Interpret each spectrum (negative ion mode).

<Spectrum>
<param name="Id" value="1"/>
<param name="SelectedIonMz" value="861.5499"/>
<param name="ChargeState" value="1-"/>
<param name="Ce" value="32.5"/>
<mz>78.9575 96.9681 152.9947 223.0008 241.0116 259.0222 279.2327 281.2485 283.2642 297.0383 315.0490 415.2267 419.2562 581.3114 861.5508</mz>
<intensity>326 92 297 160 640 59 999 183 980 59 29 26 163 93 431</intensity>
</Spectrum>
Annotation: Head-group and chain ions give phosphatidylinositol: PI 18:0_18:2, C45H83O13P, [M-H]-. Eluted at 3.0 min.
Peaks:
- 152.9947: C3H6O5P-
- 223.0008: C6H8O7P-
- 241.0116: C6H10O8P-
- 259.0222: C6H12O9P-
- 279.2327: C18H31O2-
- 281.2485: C18H33O2-
- 283.2642: C18H35O2-
- 297.0383: C9H14O9P-
- 419.2562: C21H40O6P-
- 861.5508: precursor

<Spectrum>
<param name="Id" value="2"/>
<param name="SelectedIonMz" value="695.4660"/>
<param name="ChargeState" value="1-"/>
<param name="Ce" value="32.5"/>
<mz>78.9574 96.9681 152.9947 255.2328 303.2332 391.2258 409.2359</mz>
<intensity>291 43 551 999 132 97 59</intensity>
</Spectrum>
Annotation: PA 16:0_20:4, C39H69O8P, [M-H]-; phosphatidic acid by its class-specific fragments. Eluted at 3.0 min.
Peaks:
- 152.9947: C3H6O5P-
- 255.2328: C16H31O2-
- 303.2332: C20H31O2-
- 391.2258: C19H36O6P-
- 409.2359: C19H38O7P-

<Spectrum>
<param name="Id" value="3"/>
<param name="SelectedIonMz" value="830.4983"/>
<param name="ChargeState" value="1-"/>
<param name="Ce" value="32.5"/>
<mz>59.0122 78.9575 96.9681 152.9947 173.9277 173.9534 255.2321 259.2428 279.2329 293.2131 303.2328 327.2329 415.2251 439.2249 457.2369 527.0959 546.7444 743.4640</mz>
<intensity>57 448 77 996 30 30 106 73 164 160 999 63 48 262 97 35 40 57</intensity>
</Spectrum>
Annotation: Fragments are those of a phosphatidylserine. Mass fits PS 20:4_20:4, C46H74NO10P, as [M-H]-. Eluted at 2.9 min.
Peaks:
- 152.9947: C3H6O5P-
- 255.2321: C16H31O2-
- 259.2428: C19H31-
- 279.2329: C18H31O2-
- 303.2328: C20H31O2-
- 327.2329: C22H31O2-
- 415.2251: C21H36O6P-
- 439.2249: C23H36O6P-
- 743.4640: C43H68O8P- (C3H5NO2 lost)

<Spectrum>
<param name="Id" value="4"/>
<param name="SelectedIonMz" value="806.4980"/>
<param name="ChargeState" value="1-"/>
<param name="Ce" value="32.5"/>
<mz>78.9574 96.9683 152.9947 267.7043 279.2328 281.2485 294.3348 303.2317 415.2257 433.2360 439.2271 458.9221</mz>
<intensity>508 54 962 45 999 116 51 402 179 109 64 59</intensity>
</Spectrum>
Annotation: C44H73NO10P-; most likely C44H74NO10P as [M-H]-. No structure assigned. Confidence 0.94. Eluted at 2.9 min.
Peaks:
- 152.9947: C3H6O5P-
- 279.2328: C18H31O2-
- 281.2485: C18H33O2-
- 303.2317: C20H31O2-
- 415.2257: C21H36O6P-
- 433.2360: C21H38O7P-
- 439.2271: C30H31O3-

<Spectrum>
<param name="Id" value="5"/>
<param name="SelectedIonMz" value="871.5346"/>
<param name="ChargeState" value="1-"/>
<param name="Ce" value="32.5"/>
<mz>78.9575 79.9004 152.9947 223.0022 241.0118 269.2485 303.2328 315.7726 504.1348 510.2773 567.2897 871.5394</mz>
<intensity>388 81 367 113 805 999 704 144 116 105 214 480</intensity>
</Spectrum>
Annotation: PI 17:0_20:4, C46H81O13P, [M-H]-; phosphatidylinositol by its class-specific fragments. Eluted at 3.0 min.
Peaks:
- 152.9947: C3H6O5P-
- 241.0118: C6H10O8P-
- 269.2485: C17H33O2-
- 303.2328: C20H31O2-
- 871.5394: precursor

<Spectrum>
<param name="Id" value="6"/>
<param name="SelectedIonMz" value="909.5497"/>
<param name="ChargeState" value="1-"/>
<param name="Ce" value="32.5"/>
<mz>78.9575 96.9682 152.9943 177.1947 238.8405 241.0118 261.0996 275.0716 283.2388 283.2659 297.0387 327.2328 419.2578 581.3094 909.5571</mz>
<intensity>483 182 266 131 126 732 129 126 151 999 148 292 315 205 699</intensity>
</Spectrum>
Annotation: [M-H]- of C49H83O13P. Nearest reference: PI 40:6; the fit is partial. Only the total of carbons and double bonds is known. Eluted at 3.0 min.
Peaks:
- 241.0118: C6H10O8P-
- 327.2328: C22H31O2-
- 419.2578: C28H35O3-
- 581.3094: C27H50O11P-
- 909.5571: precursor

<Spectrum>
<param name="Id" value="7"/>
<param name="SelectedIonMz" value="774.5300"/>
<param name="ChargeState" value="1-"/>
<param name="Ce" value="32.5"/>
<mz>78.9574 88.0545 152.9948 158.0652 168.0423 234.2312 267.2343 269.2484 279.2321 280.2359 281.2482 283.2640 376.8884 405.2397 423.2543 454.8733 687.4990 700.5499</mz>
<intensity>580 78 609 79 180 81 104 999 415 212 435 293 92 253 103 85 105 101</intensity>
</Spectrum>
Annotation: phosphatidylserine; PS 17:0_18:1; C41H78NO10P; [M-H]-. Double-bond positions are not determined. Eluted at 3.1 min.
Peaks:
- 152.9948: C3H6O5P-
- 168.0423: C4H11NO4P-
- 269.2484: C17H33O2-
- 279.2321: C18H31O2-
- 281.2482: C18H33O2-
- 283.2640: C18H35O2-
- 405.2397: C20H38O6P-
- 423.2543: C27H35O4-

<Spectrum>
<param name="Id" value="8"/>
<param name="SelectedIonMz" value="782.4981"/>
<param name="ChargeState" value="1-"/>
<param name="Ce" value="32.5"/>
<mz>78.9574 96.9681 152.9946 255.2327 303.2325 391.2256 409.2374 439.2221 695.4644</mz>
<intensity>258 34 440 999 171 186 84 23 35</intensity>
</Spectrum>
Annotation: C42H73NO10P-; most likely C42H74NO10P as [M-H]-. No structure assigned. Confidence 1.00. Eluted at 2.9 min.
Peaks:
- 255.2327: C16H31O2-
- 303.2325: C20H31O2-
- 391.2256: C19H36O6P-
- 409.2374: C26H33O4-

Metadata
Source: Homo sapiens
Acquired on: Thermo Q Exactive Orbitrap
Run details: method: reversed-phase C18, negative mode; material: whole blood; extract: methanol; clinical group: healthy control; disease state: Healthy control; sample source: Whole blood
Project: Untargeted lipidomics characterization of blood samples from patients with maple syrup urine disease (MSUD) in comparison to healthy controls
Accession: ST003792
